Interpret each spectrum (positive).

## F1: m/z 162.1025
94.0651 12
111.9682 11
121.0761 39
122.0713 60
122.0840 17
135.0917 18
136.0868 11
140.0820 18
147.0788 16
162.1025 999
Composition C9H12N3+; not identified further. It comes off at 706 s.
Peak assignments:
- 94.0651: C6H8N+
- 121.0761: C7H9N2+
- 122.0713: C6H8N3+
- 122.0840: C7H10N2+•
- 135.0917: C8H11N2+
- 136.0868: C7H10N3+
- 147.0788: C8H9N3+•
- 162.1025: C9H12N3+ precursor

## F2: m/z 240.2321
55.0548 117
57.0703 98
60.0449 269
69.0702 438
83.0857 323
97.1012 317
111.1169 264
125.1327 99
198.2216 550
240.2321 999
Composition C15H30NO+; not identified further. It comes off at 708 s.
Peak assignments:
- 55.0548: C4H7+
- 57.0703: C4H9+
- 60.0449: C2H6NO+
- 69.0702: C5H9+
- 83.0857: C6H11+
- 97.1012: C7H13+
- 111.1169: C8H15+
- 125.1327: C9H17+
- 198.2216: C13H28N+
- 240.2321: C15H30NO+ precursor

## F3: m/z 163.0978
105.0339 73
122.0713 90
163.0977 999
Composition C8H11N4+; not identified further. It comes off at 650 s.
Peak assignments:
- 122.0713: C6H8N3+
- 163.0977: C8H11N4+ precursor

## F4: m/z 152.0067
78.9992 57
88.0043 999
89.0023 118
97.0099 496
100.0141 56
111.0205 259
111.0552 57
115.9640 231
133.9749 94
Unassigned. It comes off at 627 s.

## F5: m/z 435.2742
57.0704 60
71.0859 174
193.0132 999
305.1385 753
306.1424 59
Likely formula C25H38O6 ([M+H]+, ion C25H39O6+). Class: Benzene and substituted derivatives. It comes off at 608 s.
Chance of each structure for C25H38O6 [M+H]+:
- 2,5-bis(2-ethylhexoxycarbonyl)benzoic acid, CCCCC(CC)COC(=O)c1ccc(C(=O)OCC(CC)CCCC)c(C(=O)O)c1 10%
- 2,4-Di-(2-ethylhexyl) trimellitate, CCCCC(CC)COC(=O)c1ccc(C(=O)O)c(C(=O)OCC(CC)CCCC)c1 6%
- 3,4-bis(2-ethylhexoxycarbonyl)benzoic acid, CCCCC(CC)COC(=O)c1ccc(C(=O)O)cc1C(=O)OCC(CC)CCCC 6%
- 2,5-bis(octoxycarbonyl)benzoic acid, CCCCCCCCOC(=O)c1ccc(C(=O)OCCCCCCCC)c(C(=O)O)c1 4%
- none of these 74%
Peak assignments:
- 57.0704: C4H9+
- 71.0859: C5H11+
- 193.0132: C9H5O5+
- 305.1385: C17H21O5+

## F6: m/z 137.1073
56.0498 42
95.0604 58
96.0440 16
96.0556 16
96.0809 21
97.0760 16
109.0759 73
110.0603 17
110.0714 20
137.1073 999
Composition C8H13N2+; not identified further. It comes off at 702 s.
Chance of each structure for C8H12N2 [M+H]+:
- 2-ethyl-3,5-dimethylpyrazine, CCc1ncc(C)nc1C 14%
- 2,3,5,6-Tetramethylpyrazine, Cc1nc(C)c(C)nc1C 6%
- 3-Ethyl-2,5-dimethylpyrazine, CCc1nc(C)cnc1C 6%
- 2-Isopropyl-5-methylpyrazine, Cc1cnc(C(C)C)cn1 4%
- 5-Ethyl-2,3-dimethylpyrazine, CCc1cnc(C)c(C)n1 3%
- none of these 67%
Peak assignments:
- 56.0498: C3H6N+
- 95.0604: C5H7N2+
- 96.0809: C6H10N+
- 97.0760: C5H9N2+
- 109.0759: C6H9N2+
- 137.1073: C8H13N2+ precursor

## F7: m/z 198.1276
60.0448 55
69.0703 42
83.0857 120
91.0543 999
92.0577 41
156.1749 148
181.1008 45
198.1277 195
Composition C14H16N+; not identified further. Class: Benzene and substituted derivatives. It comes off at 707 s.
Peak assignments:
- 69.0703: C5H9+
- 83.0857: C6H11+
- 91.0543: C7H7+
- 181.1008: C14H13+
- 198.1277: C14H16N+ precursor

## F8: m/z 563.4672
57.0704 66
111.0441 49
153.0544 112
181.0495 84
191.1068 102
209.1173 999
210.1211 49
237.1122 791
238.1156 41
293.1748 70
Composition C35H63O5+; not identified further. It comes off at 618 s.
Peak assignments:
- 57.0704: C4H9+
- 111.0441: C6H7O2+
- 153.0544: C8H9O3+
- 181.0495: C9H9O4+
- 191.1068: C12H15O2+
- 209.1173: C12H17O3+
- 237.1122: C13H17O4+
- 293.1748: C17H25O4+

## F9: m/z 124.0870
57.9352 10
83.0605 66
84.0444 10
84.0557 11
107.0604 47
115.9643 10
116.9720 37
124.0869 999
Composition C6H10N3+; not identified further. Class: Diazines. It comes off at 657 s.
Peak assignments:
- 83.0605: C4H7N2+
- 84.0557: C3H6N3+
- 107.0604: C6H7N2+
- 124.0869: C6H10N3+ precursor

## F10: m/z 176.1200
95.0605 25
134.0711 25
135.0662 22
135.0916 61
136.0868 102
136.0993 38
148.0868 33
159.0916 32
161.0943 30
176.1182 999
Composition C10H14N3+; not identified further. It comes off at 706 s.
Peak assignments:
- 95.0605: C5H7N2+
- 134.0711: C7H8N3+
- 135.0916: C8H11N2+
- 136.0868: C7H10N3+
- 136.0993: C8H12N2+•
- 148.0868: C8H10N3+
- 159.0916: C10H11N2+
- 161.0943: C9H11N3+•
- 176.1182: C10H14N3+ precursor

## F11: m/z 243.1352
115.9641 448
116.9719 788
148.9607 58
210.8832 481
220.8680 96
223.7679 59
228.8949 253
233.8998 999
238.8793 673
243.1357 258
Unknown. It comes off at 694 s.

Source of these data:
Organism or sample type: Mus musculus
Instrument: Q Exactive
Preparation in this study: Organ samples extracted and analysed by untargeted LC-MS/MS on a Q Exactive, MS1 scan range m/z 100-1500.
Sample: material: trachea; sex: female
Study: ABX 3D Mouse Plates 22-28
MassIVE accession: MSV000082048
